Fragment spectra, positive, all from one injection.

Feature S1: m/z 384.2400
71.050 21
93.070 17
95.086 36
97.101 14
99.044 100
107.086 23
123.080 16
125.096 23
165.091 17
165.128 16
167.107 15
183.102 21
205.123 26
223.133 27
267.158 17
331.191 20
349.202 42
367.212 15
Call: Likely formula C20H30O6 ([M+NH4]+, ion C20H34NO6+). Confidence 0.94. RT = 238 s.
Assigned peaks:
- 71.050 C4H7O+
- 93.070 C7H9+
- 95.086 C7H11+
- 97.101 C7H13+
- 99.044 C5H7O2+
- 107.086 C8H11+
- 165.091 C10H13O2+
- 165.128 C11H17O+
- 167.107 C10H15O2+
- 183.102 C10H15O3+
- 205.123 C13H17O2+
- 223.133 C13H19O3+
- 267.158 C15H23O4+
- 331.191 C20H27O4+ (loss of 2 H2O + NH3)
- 349.202 C20H29O5+ (loss of H2O + NH3)
- 367.212 C20H31O6+ (loss of NH3)

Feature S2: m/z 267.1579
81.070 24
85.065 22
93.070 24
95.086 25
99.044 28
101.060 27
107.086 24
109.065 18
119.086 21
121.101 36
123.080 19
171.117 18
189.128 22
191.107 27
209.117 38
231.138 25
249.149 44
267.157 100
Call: Not annotated. RT = 226 s

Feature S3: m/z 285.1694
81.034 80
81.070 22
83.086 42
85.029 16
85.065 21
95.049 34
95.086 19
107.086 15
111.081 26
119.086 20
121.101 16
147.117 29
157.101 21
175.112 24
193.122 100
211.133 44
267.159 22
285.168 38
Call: Ion formula C15H25O5+; adduct and structure open. Confidence 1.00. RT = 228 s.
Assigned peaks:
- 81.034 C5H5O+
- 81.070 C6H9+
- 83.086 C6H11+
- 85.029 C4H5O2+
- 85.065 C5H9O+
- 95.049 C6H7O+
- 95.086 C7H11+
- 107.086 C8H11+
- 111.081 C7H11O+
- 119.086 C9H11+
- 147.117 C11H15+
- 157.101 C12H13+
- 175.112 C12H15O+
- 193.122 C12H17O2+ (loss of C3H8O3)
- 211.133 C12H19O3+ (loss of C3H6O2)
- 267.159 C15H23O4+ (loss of H2O)
- 285.168 C15H25O5+ (precursor)

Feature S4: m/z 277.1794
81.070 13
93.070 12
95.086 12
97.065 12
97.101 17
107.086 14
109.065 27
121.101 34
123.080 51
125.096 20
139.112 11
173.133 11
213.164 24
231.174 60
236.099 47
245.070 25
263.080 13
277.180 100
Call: Ion formula C17H25O3+; adduct and structure open. Confidence 1.00. RT = 237 s.
Structure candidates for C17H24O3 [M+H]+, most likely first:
- 13-Keto-8(14)-Podocarpen-18-oic acid, CC1(C(=O)O)CCCC2(C)C3CCC(=O)C=C3CCC12, p=0.44
- none of these, p=0.56
Assigned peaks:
- 81.070 C6H9+
- 93.070 C7H9+
- 95.086 C7H11+
- 97.065 C6H9O+
- 97.101 C7H13+
- 107.086 C8H11+
- 109.065 C7H9O+
- 139.112 C9H15O+
- 173.133 C13H17+
- 213.164 C16H21+ (loss of CH2O2 + H2O)
- 231.174 C16H23O+ (loss of CH2O2)
- 277.180 C17H25O3+ (precursor)

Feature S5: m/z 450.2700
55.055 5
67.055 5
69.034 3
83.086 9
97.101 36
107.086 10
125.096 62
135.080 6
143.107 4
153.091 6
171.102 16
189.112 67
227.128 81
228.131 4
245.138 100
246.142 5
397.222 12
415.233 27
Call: Tentative composition C21H40NO9+. RT = 235 s.
Assigned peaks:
- 55.055 C4H7+
- 67.055 C5H7+
- 83.086 C6H11+
- 97.101 C7H13+
- 107.086 C8H11+
- 143.107 C8H15O2+
- 153.091 C9H13O2+
- 171.102 C9H15O3+
- 189.112 C9H17O4+
- 227.128 C12H19O4+
- 245.138 C12H21O5+
- 397.222 C21H33O7+ (loss of 2 H2O + NH3)
- 415.233 C21H35O8+ (loss of H2O + NH3)

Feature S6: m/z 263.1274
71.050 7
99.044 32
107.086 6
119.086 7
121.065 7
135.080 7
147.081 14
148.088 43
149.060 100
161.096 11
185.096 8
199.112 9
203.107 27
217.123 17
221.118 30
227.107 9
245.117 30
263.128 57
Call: Ion formula C15H19O4+; adduct and structure open. Confidence 1.00. RT = 222 s.
Assigned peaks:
- 71.050 C4H7O+
- 99.044 C5H7O2+
- 107.086 C8H11+
- 119.086 C9H11+
- 121.065 C8H9O+
- 147.081 C10H11O+
- 148.088 C10H12O+•
- 149.060 C9H9O2+
- 161.096 C11H13O+
- 185.096 C13H13O+ (loss of C2H6O3)
- 199.112 C14H15O+ (loss of CH2O2 + H2O)
- 203.107 C13H15O2+ (loss of C2H4O2)
- 217.123 C14H17O2+ (loss of CH2O2)
- 221.118 C13H17O3+ (loss of C2H2O)
- 227.107 C15H15O2+ (loss of 2 H2O)
- 245.117 C15H17O3+ (loss of H2O)
- 263.128 C15H19O4+ (precursor)

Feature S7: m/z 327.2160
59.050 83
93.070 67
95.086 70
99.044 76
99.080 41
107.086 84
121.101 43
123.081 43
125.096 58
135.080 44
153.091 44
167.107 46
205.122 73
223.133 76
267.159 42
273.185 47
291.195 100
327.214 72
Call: Not annotated. RT = 222 s

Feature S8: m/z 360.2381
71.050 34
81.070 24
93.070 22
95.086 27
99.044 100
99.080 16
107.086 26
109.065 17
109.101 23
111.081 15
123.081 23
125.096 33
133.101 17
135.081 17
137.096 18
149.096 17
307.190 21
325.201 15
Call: Likely formula C18H30O6 ([M+NH4]+, ion C18H34NO6+). Confidence 0.97. RT = 231 s.
Assigned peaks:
- 71.050 C4H7O+
- 81.070 C6H9+
- 93.070 C7H9+
- 95.086 C7H11+
- 99.044 C5H7O2+
- 99.080 C6H11O+
- 107.086 C8H11+
- 109.065 C7H9O+
- 109.101 C8H13+
- 111.081 C7H11O+
- 137.096 C9H13O+
- 149.096 C10H13O+
- 307.190 C18H27O4+ (loss of 2 H2O + NH3)
- 325.201 C18H29O5+ (loss of H2O + NH3)

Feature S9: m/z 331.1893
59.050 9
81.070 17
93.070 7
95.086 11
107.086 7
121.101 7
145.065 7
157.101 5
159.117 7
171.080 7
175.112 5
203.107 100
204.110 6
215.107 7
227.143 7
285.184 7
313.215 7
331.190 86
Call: Ion formula C20H27O4+; adduct and structure open. Likely class: Prenol lipids. Confidence 1.00. RT = 239 s.
Assigned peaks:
- 59.050 C3H7O+
- 81.070 C6H9+
- 93.070 C7H9+
- 95.086 C7H11+
- 107.086 C8H11+
- 145.065 C10H9O+
- 157.101 C12H13+
- 159.117 C12H15+
- 171.080 C12H11O+
- 175.112 C12H15O+
- 203.107 C13H15O2+
- 215.107 C14H15O2+
- 227.143 C16H19O+
- 285.184 C19H25O2+ (loss of CH2O2)
- 331.190 C20H27O4+ (precursor)

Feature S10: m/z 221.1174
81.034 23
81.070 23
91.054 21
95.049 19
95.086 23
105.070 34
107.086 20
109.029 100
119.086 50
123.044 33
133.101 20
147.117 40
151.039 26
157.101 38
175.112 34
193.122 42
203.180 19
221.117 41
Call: Ion formula C13H17O3+; adduct and structure open. Confidence 1.00. RT = 236 s.
Structure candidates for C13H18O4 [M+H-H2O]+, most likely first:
- 8-(5-formylfuran-2-yl)octanoic acid, O=Cc1ccc(CCCCCCCC(=O)O)o1, p=0.37
- none of these, p=0.63
Assigned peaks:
- 81.034 C5H5O+
- 81.070 C6H9+
- 91.054 C7H7+
- 95.049 C6H7O+
- 95.086 C7H11+
- 105.070 C8H9+
- 107.086 C8H11+
- 109.029 C6H5O2+
- 119.086 C9H11+
- 123.044 C7H7O2+ (loss of C6H10O)
- 147.117 C11H15+ (loss of C2H2O3)
- 151.039 C8H7O3+ (loss of C5H10)
- 157.101 C12H13+ (loss of CH2O2 + H2O)
- 175.112 C12H15O+ (loss of CH2O2)
- 193.122 C12H17O2+ (loss of CO)
- 221.117 C13H17O3+ (precursor)

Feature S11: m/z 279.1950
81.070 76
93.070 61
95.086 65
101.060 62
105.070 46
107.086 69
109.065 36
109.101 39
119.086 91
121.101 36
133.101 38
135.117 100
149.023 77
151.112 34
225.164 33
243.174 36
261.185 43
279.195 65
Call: Level 3: related to FA 18:4, with +O -CH2 (+1.9793 Da). (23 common, 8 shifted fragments) Formula C17H26O3, [M+H]+. The link is tentative. RT = 230 s.
Assigned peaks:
- 81.070 C6H9+
- 93.070 C7H9+
- 95.086 C7H11+
- 101.060 C5H9O2+
- 105.070 C8H9+
- 107.086 C8H11+
- 109.065 C7H9O+
- 109.101 C8H13+
- 119.086 C9H11+
- 135.117 C10H15+
- 151.112 C10H15O+
- 261.185 C17H25O2+ (loss of H2O)
- 279.195 C17H27O3+ (precursor)

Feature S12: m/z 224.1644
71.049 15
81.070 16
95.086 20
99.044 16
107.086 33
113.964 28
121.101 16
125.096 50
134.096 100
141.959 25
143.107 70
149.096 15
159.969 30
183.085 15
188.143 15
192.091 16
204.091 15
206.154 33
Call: Ion formula C13H22NO2+; adduct and structure open. Confidence 1.00. RT = 221 s.
Assigned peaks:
- 71.049 C4H7O+
- 81.070 C6H9+
- 95.086 C7H11+
- 99.044 C5H7O2+
- 107.086 C8H11+
- 143.107 C8H15O2+ (loss of C5H7N)
- 149.096 C10H13O+ (loss of C3H9NO)
- 188.143 C13H18N+ (loss of 2 H2O)
- 206.154 C13H20NO+ (loss of H2O)

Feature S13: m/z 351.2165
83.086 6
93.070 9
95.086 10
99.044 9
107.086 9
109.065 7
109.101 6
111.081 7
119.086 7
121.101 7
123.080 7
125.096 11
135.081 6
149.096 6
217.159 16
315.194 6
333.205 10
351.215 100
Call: Ion formula C20H31O5+; adduct and structure open. Confidence 0.99. RT = 232 s.
Assigned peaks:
- 83.086 C6H11+
- 93.070 C7H9+
- 95.086 C7H11+
- 99.044 C5H7O2+
- 107.086 C8H11+
- 109.065 C7H9O+
- 109.101 C8H13+
- 111.081 C7H11O+
- 119.086 C9H11+
- 149.096 C10H13O+
- 217.159 C15H21O+
- 333.205 C20H29O4+ (loss of H2O)
- 351.215 C20H31O5+ (precursor)

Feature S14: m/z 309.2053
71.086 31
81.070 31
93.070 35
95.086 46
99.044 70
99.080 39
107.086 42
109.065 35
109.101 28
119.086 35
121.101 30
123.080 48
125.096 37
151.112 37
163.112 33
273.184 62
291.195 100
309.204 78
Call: Unknown. RT = 229 s

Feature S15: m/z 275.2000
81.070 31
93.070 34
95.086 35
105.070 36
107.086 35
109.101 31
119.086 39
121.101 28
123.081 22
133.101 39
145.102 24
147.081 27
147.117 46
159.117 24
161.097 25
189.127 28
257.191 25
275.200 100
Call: Ion formula C18H27O2+; adduct and structure open. Confidence 1.00. RT = 223 s.
Assigned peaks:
- 81.070 C6H9+
- 93.070 C7H9+
- 95.086 C7H11+
- 105.070 C8H9+
- 107.086 C8H11+
- 109.101 C8H13+
- 119.086 C9H11+
- 145.102 C11H13+
- 147.081 C10H11O+
- 147.117 C11H15+
- 159.117 C12H15+
- 161.097 C11H13O+
- 189.127 C13H17O+ (loss of C5H10O)
- 257.191 C18H25O+ (loss of H2O)
- 275.200 C18H27O2+ (precursor)

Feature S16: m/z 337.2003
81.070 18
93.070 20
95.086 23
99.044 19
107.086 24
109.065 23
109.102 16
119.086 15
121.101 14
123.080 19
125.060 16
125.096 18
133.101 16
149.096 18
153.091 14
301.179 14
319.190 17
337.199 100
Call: No confident match or formula. RT = 220 s

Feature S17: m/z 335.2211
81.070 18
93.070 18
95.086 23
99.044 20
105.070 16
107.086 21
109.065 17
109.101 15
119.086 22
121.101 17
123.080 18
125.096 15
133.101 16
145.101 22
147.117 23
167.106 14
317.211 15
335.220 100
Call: Unassigned. RT = 230 s

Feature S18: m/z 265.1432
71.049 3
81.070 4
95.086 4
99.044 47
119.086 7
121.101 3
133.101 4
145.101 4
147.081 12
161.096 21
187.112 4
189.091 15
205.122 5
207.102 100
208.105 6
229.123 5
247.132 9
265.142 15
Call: Ion formula C15H21O4+; adduct and structure open. Confidence 1.00. RT = 234 s.
Assigned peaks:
- 81.070 C6H9+
- 99.044 C5H7O2+
- 119.086 C9H11+
- 147.081 C10H11O+
- 161.096 C11H13O+
- 187.112 C13H15O+ (loss of C2H6O3)
- 189.091 C12H13O2+ (loss of C3H8O2)
- 205.122 C13H17O2+ (loss of C2H4O2)
- 207.102 C12H15O3+ (loss of C3H6O)
- 229.123 C15H17O2+ (loss of 2 H2O)
- 247.132 C15H19O3+ (loss of H2O)
- 265.142 C15H21O4+ (precursor)

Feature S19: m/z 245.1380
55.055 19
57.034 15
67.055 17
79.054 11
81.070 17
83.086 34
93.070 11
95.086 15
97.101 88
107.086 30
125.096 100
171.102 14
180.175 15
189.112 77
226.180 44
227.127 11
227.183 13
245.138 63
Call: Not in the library, but it fragments like Diethyl 2-methyl-3-oxosuccinate (CCOC(=O)C(=O)C(C)C(=O)OCC) offset by +42.0470 = +C3H6. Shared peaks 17, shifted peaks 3. Likely C12H20O5, observed as [M+H]+. The link is tentative. RT = 223 s.
Assigned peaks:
- 55.055 C4H7+
- 57.034 C3H5O+
- 67.055 C5H7+
- 79.054 C6H7+
- 81.070 C6H9+
- 83.086 C6H11+
- 93.070 C7H9+
- 97.101 C7H13+
- 107.086 C8H11+
- 171.102 C9H15O3+ (loss of C3H6O2)
- 189.112 C9H17O4+ (loss of C3H4O)
- 245.138 C12H21O5+ (precursor)

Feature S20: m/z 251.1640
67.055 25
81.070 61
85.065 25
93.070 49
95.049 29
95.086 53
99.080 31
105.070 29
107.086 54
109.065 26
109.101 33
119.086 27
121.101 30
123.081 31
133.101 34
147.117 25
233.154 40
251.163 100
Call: Ion formula C15H23O3+; adduct and structure open. Confidence 1.00. RT = 234 s.
Assigned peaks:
- 67.055 C5H7+
- 81.070 C6H9+
- 85.065 C5H9O+
- 93.070 C7H9+
- 95.049 C6H7O+
- 95.086 C7H11+
- 99.080 C6H11O+
- 105.070 C8H9+
- 107.086 C8H11+
- 109.065 C7H9O+
- 109.101 C8H13+
- 119.086 C9H11+
- 147.117 C11H15+
- 233.154 C15H21O2+ (loss of H2O)
- 251.163 C15H23O3+ (precursor)

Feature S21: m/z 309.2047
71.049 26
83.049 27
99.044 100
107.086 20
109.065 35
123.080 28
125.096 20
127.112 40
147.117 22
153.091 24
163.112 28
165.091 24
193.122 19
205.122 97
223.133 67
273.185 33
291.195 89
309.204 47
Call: Ion formula C18H29O4+; adduct and structure open. Confidence 0.99. RT = 218 s.
Assigned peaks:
- 71.049 C4H7O+
- 83.049 C5H7O+
- 99.044 C5H7O2+
- 107.086 C8H11+
- 109.065 C7H9O+
- 127.112 C8H15O+
- 147.117 C11H15+
- 153.091 C9H13O2+
- 163.112 C11H15O+
- 165.091 C10H13O2+
- 193.122 C12H17O2+
- 205.122 C13H17O2+
- 223.133 C13H19O3+ (loss of C5H10O)
- 273.185 C18H25O2+ (loss of 2 H2O)
- 291.195 C18H27O3+ (loss of H2O)
- 309.204 C18H29O4+ (precursor)

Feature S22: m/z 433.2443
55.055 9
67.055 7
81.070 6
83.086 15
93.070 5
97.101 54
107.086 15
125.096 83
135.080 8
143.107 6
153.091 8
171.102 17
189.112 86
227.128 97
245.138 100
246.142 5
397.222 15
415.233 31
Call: Tentative composition C21H37O9+. RT = 237 s.
Assigned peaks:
- 55.055 C4H7+
- 67.055 C5H7+
- 81.070 C6H9+
- 83.086 C6H11+
- 93.070 C7H9+
- 97.101 C7H13+
- 107.086 C8H11+
- 143.107 C8H15O2+
- 153.091 C9H13O2+
- 171.102 C9H15O3+
- 189.112 C9H17O4+
- 227.128 C12H19O4+
- 245.138 C12H21O5+
- 397.222 C21H33O7+ (loss of 2 H2O)
- 415.233 C21H35O8+ (loss of H2O)

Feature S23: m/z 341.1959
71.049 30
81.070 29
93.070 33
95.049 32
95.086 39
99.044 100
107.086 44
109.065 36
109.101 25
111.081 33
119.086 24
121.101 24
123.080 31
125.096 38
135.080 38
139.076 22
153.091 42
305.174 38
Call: Ion formula C18H29O6+; adduct and structure open. Confidence 0.98. RT = 219 s.
Assigned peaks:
- 71.049 C4H7O+
- 81.070 C6H9+
- 93.070 C7H9+
- 95.049 C6H7O+
- 95.086 C7H11+
- 99.044 C5H7O2+
- 107.086 C8H11+
- 109.065 C7H9O+
- 109.101 C8H13+
- 111.081 C7H11O+
- 119.086 C9H11+
- 139.076 C8H11O2+
- 153.091 C9H13O2+
- 305.174 C18H25O4+ (loss of 2 H2O)

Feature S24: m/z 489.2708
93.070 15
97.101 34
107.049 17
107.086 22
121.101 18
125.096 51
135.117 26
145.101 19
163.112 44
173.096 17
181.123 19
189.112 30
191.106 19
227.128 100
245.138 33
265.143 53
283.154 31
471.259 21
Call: Ion formula C24H41O10+; adduct and structure open. Confidence 0.98. RT = 234 s.
Assigned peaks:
- 93.070 C7H9+
- 97.101 C7H13+
- 107.049 C7H7O+
- 107.086 C8H11+
- 135.117 C10H15+
- 145.101 C11H13+
- 163.112 C11H15O+
- 173.096 C12H13O+
- 181.123 C11H17O2+
- 189.112 C9H17O4+
- 191.106 C12H15O2+
- 227.128 C12H19O4+
- 245.138 C12H21O5+
- 265.143 C15H21O4+
- 283.154 C15H23O5+
- 471.259 C24H39O9+ (loss of H2O)

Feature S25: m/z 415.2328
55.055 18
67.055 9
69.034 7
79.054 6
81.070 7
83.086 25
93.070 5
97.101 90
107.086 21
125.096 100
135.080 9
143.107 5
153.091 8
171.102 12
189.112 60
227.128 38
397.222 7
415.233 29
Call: Ion formula C21H35O8+; adduct and structure open. Confidence 0.94. RT = 235 s.
Assigned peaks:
- 55.055 C4H7+
- 67.055 C5H7+
- 69.034 C4H5O+
- 79.054 C6H7+
- 81.070 C6H9+
- 83.086 C6H11+
- 93.070 C7H9+
- 97.101 C7H13+
- 107.086 C8H11+
- 143.107 C8H15O2+
- 153.091 C9H13O2+
- 171.102 C9H15O3+
- 189.112 C9H17O4+
- 227.128 C12H19O4+
- 397.222 C21H33O7+ (loss of H2O)
- 415.233 C21H35O8+ (precursor)

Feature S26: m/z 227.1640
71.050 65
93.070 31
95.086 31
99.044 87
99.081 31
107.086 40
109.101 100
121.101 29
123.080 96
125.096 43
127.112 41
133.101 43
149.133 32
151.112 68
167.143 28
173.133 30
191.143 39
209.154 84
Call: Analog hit: Walleminone | C=C1CC(O)C(O)C(C)C(=O)CC2C1CC2(C)C | [M+H]+ | delta -26.0157 | -C2H2. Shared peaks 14, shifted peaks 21. Formula C13H22O3, [M+H]+. The scaffold is a hypothesis. RT = 231 s.
Assigned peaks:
- 71.050 C4H7O+
- 93.070 C7H9+
- 95.086 C7H11+
- 99.044 C5H7O2+
- 99.081 C6H11O+
- 107.086 C8H11+
- 109.101 C8H13+
- 149.133 C11H17+ (loss of C2H6O3)
- 151.112 C10H15O+ (loss of C3H8O2)
- 167.143 C11H19O+ (loss of C2H4O2)
- 191.143 C13H19O+ (loss of 2 H2O)
- 209.154 C13H21O2+ (loss of H2O)

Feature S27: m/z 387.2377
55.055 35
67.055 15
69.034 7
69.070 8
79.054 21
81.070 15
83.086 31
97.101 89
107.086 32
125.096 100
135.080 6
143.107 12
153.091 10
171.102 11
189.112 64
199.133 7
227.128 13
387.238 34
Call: Ion formula C20H35O7+; adduct and structure open. Confidence 1.00. RT = 226 s.
Assigned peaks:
- 55.055 C4H7+
- 67.055 C5H7+
- 69.034 C4H5O+
- 69.070 C5H9+
- 79.054 C6H7+
- 81.070 C6H9+
- 83.086 C6H11+
- 97.101 C7H13+
- 107.086 C8H11+
- 143.107 C8H15O2+
- 153.091 C9H13O2+
- 171.102 C9H15O3+
- 189.112 C9H17O4+
- 199.133 C11H19O3+
- 227.128 C12H19O4+
- 387.238 C20H35O7+ (precursor)

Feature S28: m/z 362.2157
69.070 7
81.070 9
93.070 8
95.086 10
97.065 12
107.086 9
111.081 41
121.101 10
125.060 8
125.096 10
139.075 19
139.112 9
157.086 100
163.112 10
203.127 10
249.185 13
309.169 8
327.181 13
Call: Likely formula C17H28O7 ([M+NH4]+, ion C17H32NO7+). Confidence 0.97. RT = 217 s.
Structure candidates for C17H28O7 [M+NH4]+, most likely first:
- Monic acid A, CC(=CC(=O)O)CC1OCC(CC2OC2C(C)C(C)O)C(O)C1O, p=0.28
- none of these, p=0.72
Assigned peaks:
- 69.070 C5H9+
- 81.070 C6H9+
- 93.070 C7H9+
- 95.086 C7H11+
- 97.065 C6H9O+
- 107.086 C8H11+
- 111.081 C7H11O+
- 125.060 C7H9O2+
- 139.075 C8H11O2+
- 139.112 C9H15O+
- 157.086 C8H13O3+
- 163.112 C11H15O+
- 203.127 C10H19O4+
- 249.185 C16H25O2+
- 309.169 C17H25O5+ (loss of 2 H2O + NH3)
- 327.181 C17H27O6+ (loss of H2O + NH3)

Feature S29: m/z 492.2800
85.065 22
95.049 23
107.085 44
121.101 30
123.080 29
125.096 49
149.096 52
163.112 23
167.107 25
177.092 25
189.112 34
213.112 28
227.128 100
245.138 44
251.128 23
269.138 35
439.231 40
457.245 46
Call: Likely formula C23H38O10 ([M+NH4]+, ion C23H42NO10+). Confidence 0.91. RT = 219 s.
Assigned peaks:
- 85.065 C5H9O+
- 95.049 C6H7O+
- 107.085 C8H11+
- 149.096 C10H13O+
- 163.112 C11H15O+
- 167.107 C10H15O2+
- 177.092 C11H13O2+
- 189.112 C9H17O4+
- 213.112 C11H17O4+
- 227.128 C12H19O4+
- 245.138 C12H21O5+
- 251.128 C14H19O4+
- 269.138 C14H21O5+
- 439.231 C23H35O8+ (loss of 2 H2O + NH3)
- 457.245 C23H37O9+ (loss of H2O + NH3)

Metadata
Source: Homo sapiens
MS platform: Q Exactive
Material: arm skin
Clinical group: healthy
Extract: ethanol-water (9:1)
Method: C18 positive ESI, Q Exactive
Data set: Amerindians UrbanizationGradient
MassIVE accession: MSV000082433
